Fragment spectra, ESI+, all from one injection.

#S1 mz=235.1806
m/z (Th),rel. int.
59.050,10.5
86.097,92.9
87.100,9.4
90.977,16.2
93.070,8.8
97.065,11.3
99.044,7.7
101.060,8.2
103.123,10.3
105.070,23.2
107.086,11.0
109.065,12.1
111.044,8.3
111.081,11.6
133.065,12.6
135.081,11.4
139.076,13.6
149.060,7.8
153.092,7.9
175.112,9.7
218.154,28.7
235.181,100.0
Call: Tentative composition C14H23N2O+. Estimated probability 0.66. It comes off at 145 s.
Assigned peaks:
- m/z 235.181 C14H23N2O+ precursor
- m/z 218.154 C14H20NO+ (NH3 lost)
- m/z 175.112 C12H15O+ (C2H8N2 lost)
- m/z 135.081 C9H11O+
- m/z 133.065 C9H9O+
- m/z 111.081 C7H11O+
- m/z 109.065 C7H9O+
- m/z 107.086 C8H11+
- m/z 105.070 C8H9+
- m/z 103.123 C5H15N2+
- m/z 97.065 C6H9O+
- m/z 93.070 C7H9+
- m/z 86.097 C5H12N+
- m/z 59.050 C3H7O+

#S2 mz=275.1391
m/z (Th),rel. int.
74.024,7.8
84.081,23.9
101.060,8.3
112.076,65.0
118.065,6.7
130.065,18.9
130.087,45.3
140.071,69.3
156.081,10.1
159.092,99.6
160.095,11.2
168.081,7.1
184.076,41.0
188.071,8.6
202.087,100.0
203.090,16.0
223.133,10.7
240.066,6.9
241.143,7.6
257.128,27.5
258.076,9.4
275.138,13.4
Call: Formula only (level 4): C15H18N2O3, [M+H]+. It comes off at 149 s.
Assigned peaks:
- m/z 275.138 C15H19N2O3+ precursor
- m/z 257.128 C15H17N2O2+ (H2O lost)
- m/z 202.087 C12H12NO2+ (C3H7NO lost)
- m/z 188.071 C11H10NO2+ (C4H9NO lost)
- m/z 184.076 C12H10NO+ (C3H9NO2 lost)
- m/z 168.081 C12H10N+
- m/z 159.092 C10H11N2+
- m/z 156.081 C11H10N+
- m/z 140.071 C7H10NO2+
- m/z 130.087 C6H12NO2+
- m/z 130.065 C9H8N+
- m/z 118.065 C8H8N+
- m/z 112.076 C6H10NO+
- m/z 101.060 C5H9O2+
- m/z 84.081 C5H10N+
- m/z 74.024 C2H4NO2+

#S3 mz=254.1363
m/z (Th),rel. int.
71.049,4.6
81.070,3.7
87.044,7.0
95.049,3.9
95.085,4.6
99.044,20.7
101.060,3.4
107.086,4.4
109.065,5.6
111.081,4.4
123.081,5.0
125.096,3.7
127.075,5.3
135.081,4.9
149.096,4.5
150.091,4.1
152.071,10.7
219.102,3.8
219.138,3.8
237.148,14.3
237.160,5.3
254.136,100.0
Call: The ion is C11H21NNaO4+. Another ion of the same compound would help confirm this. Estimated probability 0.93. It comes off at 153 s.
Assigned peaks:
- m/z 254.136 C11H21NNaO4+ precursor
- m/z 152.071 C8H10NO2+
- m/z 150.091 C9H12NO+
- m/z 149.096 C10H13O+
- m/z 135.081 C9H11O+
- m/z 127.075 C7H11O2+
- m/z 125.096 C8H13O+
- m/z 123.081 C8H11O+
- m/z 111.081 C7H11O+
- m/z 109.065 C7H9O+
- m/z 107.086 C8H11+
- m/z 101.060 C5H9O2+
- m/z 99.044 C5H7O2+
- m/z 95.085 C7H11+
- m/z 95.049 C6H7O+
- m/z 87.044 C4H7O2+
- m/z 81.070 C6H9+
- m/z 71.049 C4H7O+

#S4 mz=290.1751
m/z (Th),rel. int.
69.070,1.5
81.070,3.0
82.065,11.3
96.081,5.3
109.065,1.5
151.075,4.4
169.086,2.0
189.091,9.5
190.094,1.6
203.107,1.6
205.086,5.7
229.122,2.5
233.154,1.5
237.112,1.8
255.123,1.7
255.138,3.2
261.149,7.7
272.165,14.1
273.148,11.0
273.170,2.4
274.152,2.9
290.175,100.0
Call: [M+H]+ of C17H23NO3; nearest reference C1CC(CC2Cc3cc(OC)c(OC)cc3C2=O)CCN1, or a close isomer. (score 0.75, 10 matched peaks). It comes off at 161 s.
Assigned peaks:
- m/z 290.175 C17H24NO3+ precursor
- m/z 273.148 C17H21O3+ (NH3 lost)
- m/z 272.165 C17H22NO2+ (H2O lost)
- m/z 261.149 C16H21O3+ (CH3N lost)
- m/z 255.138 C17H19O2+ (H2O + NH3 lost)
- m/z 229.122 C15H17O2+ (C2H7NO lost)
- m/z 205.086 C12H13O3+ (C5H11N lost)
- m/z 189.091 C12H13O2+
- m/z 151.075 C9H11O2+
- m/z 96.081 C6H10N+
- m/z 82.065 C5H8N+

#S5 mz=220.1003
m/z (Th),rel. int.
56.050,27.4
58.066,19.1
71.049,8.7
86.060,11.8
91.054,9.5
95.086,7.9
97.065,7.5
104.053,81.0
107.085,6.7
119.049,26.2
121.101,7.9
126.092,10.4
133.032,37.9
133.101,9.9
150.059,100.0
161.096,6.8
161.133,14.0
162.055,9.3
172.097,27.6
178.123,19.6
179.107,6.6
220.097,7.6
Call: Ion C9H18NO3S+, likely [M+H]+ of C9H17NO3S; structure open. Class: Carboxylic acids and derivatives. Estimated probability 0.99. It comes off at 163 s.
Candidates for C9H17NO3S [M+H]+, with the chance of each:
- Met-C4:0, CCCC(=O)NC(CCSC)C(=O)O: 10%
- other: 90%
Assigned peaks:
- m/z 172.097 C8H14NO3+ (CH4S lost)
- m/z 150.059 C5H12NO2S+ (C4H6O lost)
- m/z 133.032 C5H9O2S+ (C4H9NO lost)
- m/z 126.092 C7H12NO+ (C2H6O2S lost)
- m/z 121.101 C9H13+ (H5NO3S lost)
- m/z 119.049 C8H7O+
- m/z 107.085 C8H11+
- m/z 104.053 C4H10NS+
- m/z 97.065 C6H9O+
- m/z 95.086 C7H11+
- m/z 91.054 C7H7+
- m/z 86.060 C4H8NO+
- m/z 71.049 C4H7O+
- m/z 58.066 C3H8N+
- m/z 56.050 C3H6N+

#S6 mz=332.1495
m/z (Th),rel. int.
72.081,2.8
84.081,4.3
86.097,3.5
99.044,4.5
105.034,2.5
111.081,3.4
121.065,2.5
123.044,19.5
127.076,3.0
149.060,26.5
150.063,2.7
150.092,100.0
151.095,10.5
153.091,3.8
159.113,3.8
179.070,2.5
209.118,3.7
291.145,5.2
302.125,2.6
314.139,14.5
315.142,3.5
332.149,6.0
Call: Ion C18H22NO5+, likely [M+H]+ of C18H21NO5; structure open. Estimated probability 0.88. It comes off at 163 s.
Assigned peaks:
- m/z 332.149 C18H22NO5+ precursor
- m/z 314.139 C18H20NO4+ (H2O lost)
- m/z 150.092 C9H12NO+
- m/z 149.060 C9H9O2+
- m/z 123.044 C7H7O2+
- m/z 99.044 C5H7O2+
- m/z 84.081 C5H10N+

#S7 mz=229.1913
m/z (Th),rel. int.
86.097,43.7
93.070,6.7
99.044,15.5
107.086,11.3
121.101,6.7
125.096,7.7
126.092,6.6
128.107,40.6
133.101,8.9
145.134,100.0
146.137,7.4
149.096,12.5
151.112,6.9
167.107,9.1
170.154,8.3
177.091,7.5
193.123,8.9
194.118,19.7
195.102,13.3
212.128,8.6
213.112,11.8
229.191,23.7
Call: Ion C12H25N2O2+, likely [M+H]+ of C12H24N2O2; structure open. Class: Carboximidic acids and derivatives. Estimated probability 0.95. It comes off at 164 s.
Candidates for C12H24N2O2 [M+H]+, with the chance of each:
- CCCCC(=O)NCCCCCNC(C)=O (in silico): 7%
- CC(=O)NCCCCCNC(=O)CC(C)C (in silico): 5%
- other: 88%
Assigned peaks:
- m/z 229.191 C12H25N2O2+ precursor
- m/z 170.154 C10H20NO+ (C2H5NO lost)
- m/z 151.112 C10H15O+ (C2H10N2O lost)
- m/z 145.134 C7H17N2O+ (C5H8O lost)
- m/z 133.101 C10H13+ (C2H12N2O2 lost)
- m/z 128.107 C7H14NO+
- m/z 126.092 C7H12NO+
- m/z 125.096 C8H13O+
- m/z 121.101 C9H13+
- m/z 107.086 C8H11+
- m/z 99.044 C5H7O2+
- m/z 93.070 C7H9+
- m/z 86.097 C5H12N+

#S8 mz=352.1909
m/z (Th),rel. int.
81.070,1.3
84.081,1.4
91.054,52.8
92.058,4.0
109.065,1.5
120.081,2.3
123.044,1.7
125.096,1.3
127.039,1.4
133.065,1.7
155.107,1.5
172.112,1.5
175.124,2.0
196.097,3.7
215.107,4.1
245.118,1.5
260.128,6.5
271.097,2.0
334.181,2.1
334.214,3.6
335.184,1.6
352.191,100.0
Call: The ion is C22H26NO3+. Class: Piperidines. Estimated probability 1.00. It comes off at 177 s.
Assigned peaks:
- m/z 352.191 C22H26NO3+ precursor
- m/z 334.181 C22H24NO2+ (H2O lost)
- m/z 260.128 C15H18NO3+ (C7H8 lost)
- m/z 215.107 C14H15O2+
- m/z 196.097 C10H14NO3+
- m/z 120.081 C8H10N+
- m/z 91.054 C7H7+

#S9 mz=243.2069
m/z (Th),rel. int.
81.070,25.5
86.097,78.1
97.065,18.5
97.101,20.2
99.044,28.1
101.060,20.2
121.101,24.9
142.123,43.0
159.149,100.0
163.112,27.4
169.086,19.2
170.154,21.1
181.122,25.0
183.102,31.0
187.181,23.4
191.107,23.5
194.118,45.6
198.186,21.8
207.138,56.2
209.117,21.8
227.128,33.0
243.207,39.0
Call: Ion C13H27N2O2+, likely [M+H]+ of C13H26N2O2; structure open. Estimated probability 0.92. It comes off at 178 s.
Assigned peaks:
- m/z 243.207 C13H27N2O2+ precursor
- m/z 198.186 C12H24NO+ (CH3NO lost)
- m/z 187.181 C10H23N2O+ (C3H4O lost)
- m/z 170.154 C10H20NO+ (C3H7NO lost)
- m/z 159.149 C8H19N2O+ (C5H8O lost)
- m/z 142.123 C8H16NO+
- m/z 121.101 C9H13+
- m/z 101.060 C5H9O2+
- m/z 99.044 C5H7O2+
- m/z 97.101 C7H13+
- m/z 97.065 C6H9O+
- m/z 86.097 C5H12N+
- m/z 81.070 C6H9+

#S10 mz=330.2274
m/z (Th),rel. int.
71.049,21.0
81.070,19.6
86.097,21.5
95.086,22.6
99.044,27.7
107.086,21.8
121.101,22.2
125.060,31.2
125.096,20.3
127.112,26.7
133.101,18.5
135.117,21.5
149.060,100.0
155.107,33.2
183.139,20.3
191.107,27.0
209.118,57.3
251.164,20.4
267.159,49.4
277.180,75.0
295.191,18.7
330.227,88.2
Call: Tentative composition C17H32NO5+. Estimated probability 0.61. It comes off at 180 s.
Assigned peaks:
- m/z 330.227 C17H32NO5+ precursor
- m/z 295.191 C17H27O4+ (H2O + NH3 lost)
- m/z 277.180 C17H25O3+ (2 H2O + NH3 lost)
- m/z 267.159 C15H23O4+ (C2H9NO lost)
- m/z 251.164 C15H23O3+ (C2H9NO2 lost)
- m/z 183.139 C11H19O2+
- m/z 155.107 C9H15O2+
- m/z 149.060 C9H9O2+
- m/z 135.117 C10H15+
- m/z 133.101 C10H13+
- m/z 127.112 C8H15O+
- m/z 125.096 C8H13O+
- m/z 125.060 C7H9O2+
- m/z 121.101 C9H13+
- m/z 107.086 C8H11+
- m/z 99.044 C5H7O2+
- m/z 95.086 C7H11+
- m/z 81.070 C6H9+
- m/z 71.049 C4H7O+

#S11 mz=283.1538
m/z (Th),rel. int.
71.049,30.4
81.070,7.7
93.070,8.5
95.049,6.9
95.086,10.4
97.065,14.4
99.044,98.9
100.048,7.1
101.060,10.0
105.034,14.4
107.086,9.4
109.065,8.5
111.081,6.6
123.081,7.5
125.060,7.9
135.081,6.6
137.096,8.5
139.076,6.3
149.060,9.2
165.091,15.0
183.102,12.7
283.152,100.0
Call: Unassigned. It comes off at 181 s.

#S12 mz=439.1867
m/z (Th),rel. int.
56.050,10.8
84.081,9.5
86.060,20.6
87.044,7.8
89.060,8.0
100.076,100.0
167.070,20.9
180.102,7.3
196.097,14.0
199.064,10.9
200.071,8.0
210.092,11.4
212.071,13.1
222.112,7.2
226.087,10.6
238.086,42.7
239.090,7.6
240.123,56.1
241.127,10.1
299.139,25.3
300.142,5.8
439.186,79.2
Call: Ion C24H27N2O6+, likely [M+H]+ of C24H26N2O6; structure open. Estimated probability 0.98. It comes off at 181 s.
Assigned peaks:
- m/z 439.186 C24H27N2O6+ precursor
- m/z 299.139 C17H19N2O3+
- m/z 240.123 C12H18NO4+
- m/z 238.086 C15H12NO2+
- m/z 226.087 C14H12NO2+
- m/z 222.112 C12H16NO3+
- m/z 212.071 C13H10NO2+
- m/z 210.092 C14H12NO+
- m/z 200.071 C12H10NO2+
- m/z 199.064 C12H9NO2+•
- m/z 196.097 C10H14NO3+
- m/z 180.102 C10H14NO2+
- m/z 167.070 C9H11O3+
- m/z 100.076 C5H10NO+
- m/z 87.044 C4H7O2+
- m/z 86.060 C4H8NO+
- m/z 84.081 C5H10N+
- m/z 56.050 C3H6N+

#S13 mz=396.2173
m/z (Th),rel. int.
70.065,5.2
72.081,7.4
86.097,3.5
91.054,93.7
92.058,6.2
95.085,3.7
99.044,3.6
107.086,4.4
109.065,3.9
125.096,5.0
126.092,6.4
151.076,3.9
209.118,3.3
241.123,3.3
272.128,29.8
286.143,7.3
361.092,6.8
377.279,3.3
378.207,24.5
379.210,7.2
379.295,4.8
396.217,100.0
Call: The ion is C24H30NO4+. Estimated probability 1.00. It comes off at 184 s.
Assigned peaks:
- m/z 396.217 C24H30NO4+ precursor
- m/z 378.207 C24H28NO3+ (H2O lost)
- m/z 286.143 C17H20NO3+
- m/z 272.128 C16H18NO3+
- m/z 151.076 C9H11O2+
- m/z 126.092 C7H12NO+
- m/z 125.096 C8H13O+
- m/z 109.065 C7H9O+
- m/z 107.086 C8H11+
- m/z 91.054 C7H7+
- m/z 72.081 C4H10N+
- m/z 70.065 C4H8N+

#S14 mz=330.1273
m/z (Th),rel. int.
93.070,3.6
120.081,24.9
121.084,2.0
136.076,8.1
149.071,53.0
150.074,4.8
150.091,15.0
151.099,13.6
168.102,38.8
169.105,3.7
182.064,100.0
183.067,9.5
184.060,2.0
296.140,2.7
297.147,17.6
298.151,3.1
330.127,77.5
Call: Level 2: Ufiprazole | C17H19N3O2S | [M+H]+ | COc1ccc2nc(SCc3ncc(C)c(OC)c3C)[nH]c2c1. (Organoheterocyclic compounds > Benzimidazoles). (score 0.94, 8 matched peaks). It comes off at 190 s.
Assigned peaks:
- m/z 330.127 C17H20N3O2S+ precursor
- m/z 297.147 C17H19N3O2+•
- m/z 182.064 C9H12NOS+ (piece *SCc1ncc(C)c(OC)c1C)
- m/z 168.102 C9H14NO2+
- m/z 151.099 C9H13NO+•
- m/z 150.091 C9H12NO+ (piece *Cc1ncc(C)c(OC)c1C)
- m/z 149.071 C8H9N2O+ (piece *c1nc2ccc(OC)cc2[nH]1)
- m/z 136.076 C8H10NO+ (piece *c1ncc(C)c(OC)c1C)
- m/z 120.081 C8H10N+

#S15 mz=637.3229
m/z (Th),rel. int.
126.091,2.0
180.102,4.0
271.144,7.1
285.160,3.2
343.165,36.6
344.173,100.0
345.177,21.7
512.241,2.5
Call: No annotation. It comes off at 193 s.

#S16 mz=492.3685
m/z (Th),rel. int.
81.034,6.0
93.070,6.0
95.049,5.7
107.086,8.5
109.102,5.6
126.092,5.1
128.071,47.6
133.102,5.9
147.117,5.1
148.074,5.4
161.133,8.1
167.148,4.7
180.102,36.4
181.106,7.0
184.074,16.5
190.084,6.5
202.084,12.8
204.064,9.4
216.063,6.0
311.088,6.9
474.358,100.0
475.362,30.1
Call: Tentative composition C29H50NO5+. Estimated probability 0.82. It comes off at 195 s.
Assigned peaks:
- m/z 474.358 C29H48NO4+ (H2O lost)
- m/z 184.074 C9H12O4+•
- m/z 180.102 C10H14NO2+
- m/z 161.133 C12H17+
- m/z 147.117 C11H15+
- m/z 133.102 C10H13+
- m/z 128.071 C6H10NO2+
- m/z 126.092 C7H12NO+
- m/z 109.102 C8H13+
- m/z 107.086 C8H11+
- m/z 95.049 C6H7O+
- m/z 93.070 C7H9+
- m/z 81.034 C5H5O+

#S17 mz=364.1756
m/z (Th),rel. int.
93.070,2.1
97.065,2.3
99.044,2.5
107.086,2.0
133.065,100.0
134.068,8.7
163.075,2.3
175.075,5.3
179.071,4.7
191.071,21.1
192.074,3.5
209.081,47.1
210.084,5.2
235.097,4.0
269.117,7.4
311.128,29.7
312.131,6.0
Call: Ion C19H26NO6+, likely [M+NH4]+ of C19H22O6; structure open. Estimated probability 0.98. It comes off at 196 s.
Assigned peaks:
- m/z 311.128 C19H19O4+ (2 H2O + NH3 lost)
- m/z 269.117 C17H17O3+ (C2H9NO3 lost)
- m/z 235.097 C13H15O4+
- m/z 209.081 C11H13O4+
- m/z 191.071 C11H11O3+
- m/z 179.071 C10H11O3+
- m/z 175.075 C11H11O2+
- m/z 133.065 C9H9O+

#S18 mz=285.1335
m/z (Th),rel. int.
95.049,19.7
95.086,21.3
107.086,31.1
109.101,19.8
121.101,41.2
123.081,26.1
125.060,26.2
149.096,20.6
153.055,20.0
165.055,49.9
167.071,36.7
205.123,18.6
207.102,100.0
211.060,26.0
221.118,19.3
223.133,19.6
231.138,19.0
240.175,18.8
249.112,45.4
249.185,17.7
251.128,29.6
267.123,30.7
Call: Ion C14H21O6+, likely [M+H]+ of C14H20O6; structure open. Estimated probability 0.94. It comes off at 197 s.
Candidates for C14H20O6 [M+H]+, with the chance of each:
- Cc1c(CCCC(C)O)oc(CCC(=O)O)c1C(=O)O: 19%
- other: 81%
Assigned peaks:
- m/z 267.123 C14H19O5+ (H2O lost)
- m/z 249.112 C14H17O4+ (2 H2O lost)
- m/z 223.133 C13H19O3+ (CH2O3 lost)
- m/z 221.118 C13H17O3+ (CH2O2 + H2O lost)
- m/z 211.060 C10H11O5+ (C4H10O lost)
- m/z 207.102 C12H15O3+ (C2H6O3 lost)
- m/z 205.123 C13H17O2+ (CH4O4 lost)
- m/z 167.071 C9H11O3+
- m/z 165.055 C9H9O3+
- m/z 153.055 C8H9O3+
- m/z 149.096 C10H13O+
- m/z 125.060 C7H9O2+
- m/z 123.081 C8H11O+
- m/z 121.101 C9H13+
- m/z 109.101 C8H13+
- m/z 107.086 C8H11+
- m/z 95.086 C7H11+
- m/z 95.049 C6H7O+

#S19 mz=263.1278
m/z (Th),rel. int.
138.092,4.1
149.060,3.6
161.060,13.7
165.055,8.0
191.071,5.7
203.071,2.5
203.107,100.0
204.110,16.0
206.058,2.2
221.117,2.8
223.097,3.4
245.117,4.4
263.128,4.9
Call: The ion is C15H19O4+. Estimated probability 1.00. It comes off at 201 s.
Assigned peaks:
- m/z 263.128 C15H19O4+ precursor
- m/z 245.117 C15H17O3+ (H2O lost)
- m/z 203.107 C13H15O2+ (C2H4O2 lost)
- m/z 191.071 C11H11O3+ (C4H8O lost)
- m/z 165.055 C9H9O3+ (C6H10O lost)
- m/z 161.060 C10H9O2+

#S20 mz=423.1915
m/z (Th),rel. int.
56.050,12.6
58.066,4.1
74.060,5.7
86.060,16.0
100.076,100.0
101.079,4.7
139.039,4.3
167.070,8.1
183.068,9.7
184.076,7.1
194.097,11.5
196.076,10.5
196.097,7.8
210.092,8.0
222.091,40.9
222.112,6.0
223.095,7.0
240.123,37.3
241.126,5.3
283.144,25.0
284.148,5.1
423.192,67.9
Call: Level 3: related to the [M+H]+ ion of Carvedilol, COc1ccccc1OCCNCC(O)COc1cccc2[nH]c3ccccc3c12, with +O (+15.9949 Da). Likely C24H26N2O5, observed as [M+H]+. Likely change: an extra oxygen (hydroxylated or oxidized form). The link is tentative. It comes off at 202 s.
Assigned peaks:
- m/z 423.192 C24H27N2O5+ precursor
- m/z 283.144 C17H19N2O2+
- m/z 240.123 C12H18NO4+
- m/z 222.112 C12H16NO3+
- m/z 222.091 C15H12NO+
- m/z 210.092 C14H12NO+
- m/z 196.097 C10H14NO3+
- m/z 196.076 C13H10NO+
- m/z 194.097 C14H12N+
- m/z 184.076 C12H10NO+
- m/z 167.070 C9H11O3+
- m/z 139.039 C7H7O3+
- m/z 100.076 C5H10NO+
- m/z 86.060 C4H8NO+
- m/z 74.060 C3H8NO+
- m/z 58.066 C3H8N+
- m/z 56.050 C3H6N+

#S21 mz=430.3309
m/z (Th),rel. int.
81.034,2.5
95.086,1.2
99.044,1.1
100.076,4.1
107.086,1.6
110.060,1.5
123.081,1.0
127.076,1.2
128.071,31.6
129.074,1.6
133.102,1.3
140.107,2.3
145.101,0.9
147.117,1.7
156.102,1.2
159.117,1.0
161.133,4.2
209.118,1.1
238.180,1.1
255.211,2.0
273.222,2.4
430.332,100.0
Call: Ion C27H44NO3+, likely [M+H]+ of C27H43NO3; structure open. Estimated probability 0.90. It comes off at 205 s.
Assigned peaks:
- m/z 430.332 C27H44NO3+ precursor
- m/z 273.222 C19H29O+
- m/z 255.211 C19H27+
- m/z 161.133 C12H17+
- m/z 147.117 C11H15+
- m/z 140.107 C8H14NO+
- m/z 133.102 C10H13+
- m/z 128.071 C6H10NO2+
- m/z 110.060 C6H8NO+
- m/z 107.086 C8H11+
- m/z 100.076 C5H10NO+
- m/z 81.034 C5H5O+

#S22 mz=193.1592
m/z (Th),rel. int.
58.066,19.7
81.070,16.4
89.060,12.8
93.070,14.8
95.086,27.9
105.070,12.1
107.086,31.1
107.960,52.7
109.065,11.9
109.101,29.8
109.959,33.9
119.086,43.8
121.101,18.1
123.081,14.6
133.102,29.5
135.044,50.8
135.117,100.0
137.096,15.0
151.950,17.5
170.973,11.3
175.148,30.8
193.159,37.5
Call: The ion is C13H21O+. Class: Prenol lipids. Estimated probability 1.00. It comes off at 207 s.
Candidates, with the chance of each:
- Ionone, CC(=O)C=CC1C(C)=CCCC1(C)C as [M+H]+: 14%
- 4-(6,6-dimethyl-2-bicyclo[3.1.1]hept-2-enyl)butan-2-one, CC(=O)CCC1=CCC2CC1C2(C)C as [M+H]+: 3%
- C=C1CCC(O)C(C)(C)C1CCC(C)=O as [M+H-H2O]+: 3%
- other: 80%
Assigned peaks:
- m/z 193.159 C13H21O+ precursor
- m/z 175.148 C13H19+ (H2O lost)
- m/z 137.096 C9H13O+ (C4H8 lost)
- m/z 135.117 C10H15+ (C3H6O lost)
- m/z 133.102 C10H13+ (C3H8O lost)
- m/z 123.081 C8H11O+ (C5H10 lost)
- m/z 121.101 C9H13+ (C4H8O lost)
- m/z 119.086 C9H11+ (C4H10O lost)
- m/z 109.101 C8H13+ (C5H8O lost)
- m/z 109.065 C7H9O+ (C6H12 lost)
- m/z 107.086 C8H11+ (C5H10O lost)
- m/z 105.070 C8H9+ (C5H12O lost)
- m/z 95.086 C7H11+ (C6H10O lost)
- m/z 93.070 C7H9+
- m/z 81.070 C6H9+

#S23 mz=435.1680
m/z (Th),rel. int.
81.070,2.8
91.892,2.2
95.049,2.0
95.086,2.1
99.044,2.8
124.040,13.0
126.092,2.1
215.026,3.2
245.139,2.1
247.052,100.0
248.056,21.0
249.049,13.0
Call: Unassigned. It comes off at 211 s.

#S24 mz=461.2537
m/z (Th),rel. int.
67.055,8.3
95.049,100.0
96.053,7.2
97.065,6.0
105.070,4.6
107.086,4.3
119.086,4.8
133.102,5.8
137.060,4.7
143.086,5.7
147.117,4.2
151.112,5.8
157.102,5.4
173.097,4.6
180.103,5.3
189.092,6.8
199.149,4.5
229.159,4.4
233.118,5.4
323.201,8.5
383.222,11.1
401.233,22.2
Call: The ion is C26H37O7+. Estimated probability 0.99. It comes off at 214 s.
Assigned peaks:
- m/z 401.233 C24H33O5+ (C2H4O2 lost)
- m/z 383.222 C24H31O4+ (C2H6O3 lost)
- m/z 323.201 C22H27O2+
- m/z 233.118 C14H17O3+
- m/z 229.159 C16H21O+
- m/z 199.149 C15H19+
- m/z 189.092 C12H13O2+
- m/z 173.097 C12H13O+
- m/z 157.102 C12H13+
- m/z 151.112 C10H15O+
- m/z 147.117 C11H15+
- m/z 143.086 C11H11+
- m/z 137.060 C8H9O2+
- m/z 133.102 C10H13+
- m/z 119.086 C9H11+
- m/z 107.086 C8H11+
- m/z 105.070 C8H9+
- m/z 97.065 C6H9O+
- m/z 95.049 C6H7O+
- m/z 67.055 C5H7+

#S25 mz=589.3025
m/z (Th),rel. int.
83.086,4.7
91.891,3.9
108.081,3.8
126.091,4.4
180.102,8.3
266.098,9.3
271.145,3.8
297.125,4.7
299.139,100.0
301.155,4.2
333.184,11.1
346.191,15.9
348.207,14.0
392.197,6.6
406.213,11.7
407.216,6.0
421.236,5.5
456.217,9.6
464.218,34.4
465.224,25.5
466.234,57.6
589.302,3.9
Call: Ion C33H41N4O6+, likely [M+H]+ of C33H40N4O6; structure open. Class: Tetrapyrroles and derivatives. Estimated probability 0.95. It comes off at 225 s.
Assigned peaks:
- m/z 589.302 C33H41N4O6+ precursor
- m/z 466.234 C26H32N3O5+
- m/z 464.218 C26H30N3O5+
- m/z 456.217 C29H30NO4+
- m/z 406.213 C24H28N3O3+
- m/z 392.197 C23H26N3O3+
- m/z 348.207 C22H26N3O+
- m/z 346.191 C22H24N3O+
- m/z 333.184 C21H23N3O+•
- m/z 301.155 C17H21N2O3+
- m/z 299.139 C17H19N2O3+
- m/z 297.125 C17H17N2O3+
- m/z 266.098 C20H12N+
- m/z 180.102 C10H14NO2+
- m/z 126.091 C7H12NO+
- m/z 83.086 C6H11+

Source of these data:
Sample origin: Homo sapiens
MS platform: Q Exactive
Study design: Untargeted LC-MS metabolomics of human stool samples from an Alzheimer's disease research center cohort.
This injection: material: stool
Title: U19 Stanford ADRC Samples
